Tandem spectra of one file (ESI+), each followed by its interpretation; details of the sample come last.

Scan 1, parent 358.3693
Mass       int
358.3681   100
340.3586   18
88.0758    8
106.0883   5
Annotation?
Composition C22H48NO2+; not identified further. Estimated probability 1.00. RT 7.7 min.
Annotated peaks: 358.3681 C22H48NO2+ (precursor); 340.3586 C22H46NO+ (H2O lost)

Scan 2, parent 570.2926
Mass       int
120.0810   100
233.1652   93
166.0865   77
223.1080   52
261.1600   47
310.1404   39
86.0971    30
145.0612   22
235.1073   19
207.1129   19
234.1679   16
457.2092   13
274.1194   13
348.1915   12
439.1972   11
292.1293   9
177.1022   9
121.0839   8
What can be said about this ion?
Ion C29H40N5O7+, likely [M+H]+ of C29H39N5O7; structure open. Class: Polypeptides. Estimated probability 0.99. RT 4.1 min.
Annotated peaks: 457.2092 C23H29N4O6+ (C6H11NO lost); 439.1972 C23H27N4O5+ (C6H13NO2 lost); 348.1915 C18H26N3O4+; 310.1404 C14H20N3O5+; 292.1293 C14H18N3O4+; 274.1194 C14H16N3O3+; 261.1600 C15H21N2O2+; 235.1073 C10H13N5O2+•; 233.1652 C14H21N2O+; 223.1080 C11H15N2O3+; 207.1129 C11H15N2O2+; 177.1022 C10H13N2O+; 166.0865 C9H12NO2+; 145.0612 C5H9N2O3+; 120.0810 C8H10N+; 86.0971 C5H12N+

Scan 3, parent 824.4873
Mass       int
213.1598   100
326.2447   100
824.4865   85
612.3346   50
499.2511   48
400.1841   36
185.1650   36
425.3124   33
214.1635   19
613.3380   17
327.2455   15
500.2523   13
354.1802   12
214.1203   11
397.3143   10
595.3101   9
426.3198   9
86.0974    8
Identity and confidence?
No annotation. RT 4.3 min.

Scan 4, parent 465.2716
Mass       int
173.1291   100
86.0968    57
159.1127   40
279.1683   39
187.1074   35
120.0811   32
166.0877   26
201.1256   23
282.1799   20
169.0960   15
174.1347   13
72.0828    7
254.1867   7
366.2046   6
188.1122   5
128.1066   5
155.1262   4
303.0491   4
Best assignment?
Ion C23H37N4O6+, likely [M+H]+ of C23H36N4O6; structure open. Class: Polypeptides. Estimated probability 0.96. RT 4.0 min.
Annotated peaks: 366.2046 C18H28N3O5+ (C5H9NO lost); 254.1867 C13H24N3O2+; 173.1291 C8H17N2O2+; 166.0877 C9H12NO2+; 159.1127 C7H15N2O2+; 128.1066 C7H14NO+; 120.0811 C8H10N+; 86.0968 C5H12N+

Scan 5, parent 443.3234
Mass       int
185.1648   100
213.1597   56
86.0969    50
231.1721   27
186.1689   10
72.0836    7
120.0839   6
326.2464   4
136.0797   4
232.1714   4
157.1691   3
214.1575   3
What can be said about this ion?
Ion C22H43N4O5+, likely [M+H]+ of C22H42N4O5; structure open. Estimated probability 0.94. RT 4.0 min.
Annotated peaks: 231.1721 C11H23N2O3+; 213.1597 C11H21N2O2+; 185.1648 C10H21N2O+; 86.0969 C5H12N+

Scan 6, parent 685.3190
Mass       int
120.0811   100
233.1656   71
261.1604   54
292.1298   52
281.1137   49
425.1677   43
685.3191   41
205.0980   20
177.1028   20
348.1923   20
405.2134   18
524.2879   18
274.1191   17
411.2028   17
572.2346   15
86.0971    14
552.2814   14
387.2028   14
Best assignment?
Ion C33H45N6O10+, likely [M+H]+ of C33H44N6O10; structure open. Class: Polypeptides. Estimated probability 1.00. RT 3.9 min.
Ranked candidates for C33H44N6O10 [M+H]+: CCC(C)C(N)C(=O)NC(Cc1ccccc1)C(=O)NC(CO)C(=O)NCC(=O)NC(Cc1ccccc1)C(=O)NC(CC(=O)O)C(=O)O (in silico) (13%); something else (87%)
Annotated peaks: 685.3191 C33H45N6O10+ (precursor); 572.2346 C27H34N5O9+ (C6H11NO lost); 425.1677 C18H25N4O8+; 348.1923 C18H26N3O4+; 292.1298 C14H18N3O4+; 281.1137 C13H17N2O5+; 274.1191 C14H16N3O3+; 261.1604 C15H21N2O2+; 233.1656 C14H21N2O+; 205.0980 C11H13N2O2+; 177.1028 C10H13N2O+; 120.0811 C8H10N+; 86.0971 C5H12N+

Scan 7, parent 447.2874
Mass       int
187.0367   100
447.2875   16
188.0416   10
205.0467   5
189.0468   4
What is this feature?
Ion C28H40NaO3+, likely [M+Na]+ of C28H40O3; structure open. Estimated probability 0.91. RT 9.7 min.
Annotated peaks: 447.2875 C28H40NaO3+ (precursor); 187.0367 C9H8NaO3+

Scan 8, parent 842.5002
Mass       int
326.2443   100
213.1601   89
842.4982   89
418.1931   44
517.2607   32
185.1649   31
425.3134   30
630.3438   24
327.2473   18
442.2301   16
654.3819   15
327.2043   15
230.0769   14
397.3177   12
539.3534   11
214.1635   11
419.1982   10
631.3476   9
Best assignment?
No confident match or formula. RT 4.1 min.

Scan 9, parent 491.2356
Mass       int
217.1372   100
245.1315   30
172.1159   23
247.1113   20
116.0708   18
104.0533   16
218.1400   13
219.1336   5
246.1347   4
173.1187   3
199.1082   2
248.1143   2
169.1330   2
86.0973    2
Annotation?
Composition C21H39N4O5S2+; not identified further. Class: Carboxylic acids and derivatives. Estimated probability 0.99. RT 3.8 min.
Annotated peaks: 217.1372 C10H21N2OS+; 172.1159 C9H18NS+; 116.0708 C5H10NO2+; 104.0533 C4H10NS+

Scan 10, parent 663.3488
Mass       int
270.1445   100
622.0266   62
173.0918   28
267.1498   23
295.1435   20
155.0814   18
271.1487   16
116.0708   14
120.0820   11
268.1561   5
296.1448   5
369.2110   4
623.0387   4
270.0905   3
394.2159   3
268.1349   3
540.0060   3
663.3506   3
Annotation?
Unknown. RT 4.2 min.

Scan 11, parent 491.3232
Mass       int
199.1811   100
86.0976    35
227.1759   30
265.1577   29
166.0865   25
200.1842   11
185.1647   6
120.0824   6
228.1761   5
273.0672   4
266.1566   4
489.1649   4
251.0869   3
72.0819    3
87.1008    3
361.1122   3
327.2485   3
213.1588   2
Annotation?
Ion C26H43N4O5+, likely [M+H]+ of C26H42N4O5; structure open. Class: Polypeptides. Estimated probability 0.96. RT 4.4 min.
Ranked candidates for C26H42N4O5 [M+H]+: CC(C)CC(N)C(=O)NC(CC(C)C)C(=O)NC(C(=O)NC(Cc1ccccc1)C(=O)O)C(C)C (12%); CCC(C)C(NC(=O)C(N)CC(C)C)C(=O)NC(C(=O)NC(Cc1ccccc1)C(=O)O)C(C)C (in silico) (3%); something else (85%)
Annotated peaks: 265.1577 C17H19N3+•; 228.1761 C16H22N+; 227.1759 C12H23N2O2+; 199.1811 C11H23N2O+; 185.1647 C10H21N2O+; 166.0865 C9H12NO2+; 86.0976 C5H12N+

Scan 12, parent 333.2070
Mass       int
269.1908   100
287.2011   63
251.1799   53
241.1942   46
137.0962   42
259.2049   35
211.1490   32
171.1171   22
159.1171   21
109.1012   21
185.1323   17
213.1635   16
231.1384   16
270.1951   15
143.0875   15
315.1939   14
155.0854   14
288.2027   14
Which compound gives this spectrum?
Composition C20H29O4+; not identified further. Estimated probability 1.00. RT 4.0 min.
Annotated peaks: 287.2011 C19H27O2+ (CH2O2 lost); 269.1908 C19H25O+ (CH2O2 + H2O lost); 251.1799 C19H23+ (CH6O4 lost); 231.1384 C15H19O2+ (C5H10O2 lost); 211.1490 C16H19+ (C4H10O4 lost); 185.1323 C14H17+ (C6H12O4 lost); 171.1171 C13H15+ (C7H14O4 lost); 159.1171 C12H15+ (C8H14O4 lost); 155.0854 C12H11+ (C8H18O4 lost); 137.0962 C9H13O+ (C11H16O3 lost); 109.1012 C8H13+

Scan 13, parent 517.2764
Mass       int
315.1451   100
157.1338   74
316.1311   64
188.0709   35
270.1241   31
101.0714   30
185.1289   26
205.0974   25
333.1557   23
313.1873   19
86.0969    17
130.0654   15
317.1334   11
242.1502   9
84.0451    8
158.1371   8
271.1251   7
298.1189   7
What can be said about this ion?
Ion C25H37N6O6+, likely [M+H]+ of C25H36N6O6; structure open. Class: Polypeptides. Estimated probability 0.99. RT 3.8 min.
Ranked candidates for C25H36N6O6 [M+H]+: CC(C)CC(NC(=O)C(C)N)C(=O)NC(CCC(N)=O)C(=O)NC(Cc1c[nH]c2ccccc12)C(=O)O (in silico) (10%); CCC(C)C(NC(=O)C(C)N)C(=O)NC(CCC(N)=O)C(=O)NC(Cc1c[nH]c2ccccc12)C(=O)O (in silico) (6%); something else (84%)
Annotated peaks: 333.1557 C16H21N4O4+ (C9H16N2O2 lost); 316.1311 C16H18N3O4+; 315.1451 C16H19N4O3+; 313.1873 C14H25N4O4+; 298.1189 C16H16N3O3+; 270.1241 C15H16N3O2+; 242.1502 C11H20N3O3+; 205.0974 C11H13N2O2+; 188.0709 C11H10NO2+; 185.1289 C9H17N2O2+; 157.1338 C8H17N2O+; 130.0654 C9H8N+; 101.0714 C4H9N2O+; 86.0969 C5H12N+; 84.0451 C4H6NO+

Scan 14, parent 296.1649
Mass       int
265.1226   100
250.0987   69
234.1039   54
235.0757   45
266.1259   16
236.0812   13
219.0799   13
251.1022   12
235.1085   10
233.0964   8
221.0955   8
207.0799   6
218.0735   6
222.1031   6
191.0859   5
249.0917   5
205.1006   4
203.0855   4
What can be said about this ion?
[M+H]+ of Nuciferine (C19H21NO2); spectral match. COc1cc2c3c(c1OC)-c1ccccc1CC3N(C)CC2 Alternative with the same formula: N-Noratherosperminine (CNCCc1cc(OC)c(OC)c2c1ccc1ccccc12). Belongs to Aporphines. RT 4.3 min.
Annotated peaks: 265.1226 C18H17O2+ (CH5N lost); 250.0987 C17H14O2+•; 234.1039 C17H14O+•; 233.0964 C17H13O+ (C2H9NO lost); 203.0855 C16H11+ (C3H11NO2 lost); 191.0859 C15H11+ (C4H11NO2 lost)

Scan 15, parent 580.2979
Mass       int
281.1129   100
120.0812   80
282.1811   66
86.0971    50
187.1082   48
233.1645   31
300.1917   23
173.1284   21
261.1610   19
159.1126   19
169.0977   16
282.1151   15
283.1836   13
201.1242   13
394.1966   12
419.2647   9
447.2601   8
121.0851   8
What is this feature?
Ion C27H42N5O9+, likely [M+H]+ of C27H41N5O9; structure open. Class: Carboxylic acids and derivatives. Estimated probability 0.98. RT 3.9 min.
Ranked candidates for C27H41N5O9 [M+H]+: CC(C)CC(NC(=O)C(CO)NC(=O)C(N)C(C)C)C(=O)NC(Cc1ccccc1)C(=O)NC(CC(=O)O)C(=O)O (in silico) (8%); CCC(C)C(NC(=O)C(CO)NC(=O)C(N)C(C)C)C(=O)NC(Cc1ccccc1)C(=O)NC(CC(=O)O)C(=O)O (in silico) (3%); something else (89%)
Annotated peaks: 419.2647 C21H39O8+ (C6H3N5O lost); 300.1917 C14H26N3O4+; 282.1811 C14H24N3O3+; 261.1610 C15H21N2O2+; 233.1645 C12H19N5+•; 201.1242 C9H17N2O3+; 187.1082 C8H15N2O3+; 173.1284 C8H17N2O2+; 169.0977 C8H13N2O2+; 159.1126 C7H15N2O2+; 120.0812 C8H10N+; 86.0971 C5H12N+

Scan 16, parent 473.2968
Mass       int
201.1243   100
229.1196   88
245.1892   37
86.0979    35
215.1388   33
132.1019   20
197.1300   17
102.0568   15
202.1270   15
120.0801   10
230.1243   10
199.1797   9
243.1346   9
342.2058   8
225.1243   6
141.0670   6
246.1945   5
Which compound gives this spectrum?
Ion C22H41N4O7+, likely [M+H]+ of C22H40N4O7; structure open. Estimated probability 0.95. RT 4.0 min.
Annotated peaks: 245.1892 C15H23N3+•; 243.1346 C11H19N2O4+; 229.1196 C10H17N2O4+; 225.1243 C11H17N2O3+; 215.1388 C10H19N2O3+; 201.1243 C9H17N2O3+; 197.1300 C10H17N2O2+; 141.0670 C6H9N2O2+; 132.1019 C6H14NO2+

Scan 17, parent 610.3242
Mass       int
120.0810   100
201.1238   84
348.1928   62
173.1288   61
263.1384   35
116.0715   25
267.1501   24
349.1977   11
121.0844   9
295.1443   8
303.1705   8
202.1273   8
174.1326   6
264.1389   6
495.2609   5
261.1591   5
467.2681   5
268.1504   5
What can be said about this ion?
Ion C32H44N5O7+, likely [M+H]+ of C32H43N5O7; structure open. Estimated probability 1.00. RT 4.6 min.
Ranked candidates for C32H43N5O7 [M+H]+: CC(C)CC(NC(=O)C(N)CO)C(=O)NC(Cc1ccccc1)C(=O)NC(Cc1ccccc1)C(=O)N1CCCC1C(=O)O (in silico) (10%); something else (90%)
Annotated peaks: 495.2609 C27H35N4O5+ (C5H9NO2 lost); 467.2681 C26H35N4O4+ (C6H9NO3 lost); 348.1928 C18H26N3O4+; 303.1705 C17H23N2O3+; 295.1443 C18H19N2O2+; 268.1504 C9H22N3O6+; 267.1501 C17H19N2O+; 201.1238 C9H17N2O3+; 173.1288 C8H17N2O2+; 120.0810 C8H10N+; 116.0715 C5H10NO2+

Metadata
Source given for the study: food metagenome
MS platform: maXis
Sample: extract: ethanol; material: food and beverage; method: C18 RP-UHPLC, Bruker maXis Impact Q-TOF, positive mode LC-MS/MS
Study: Global Foodomics dataset 3500
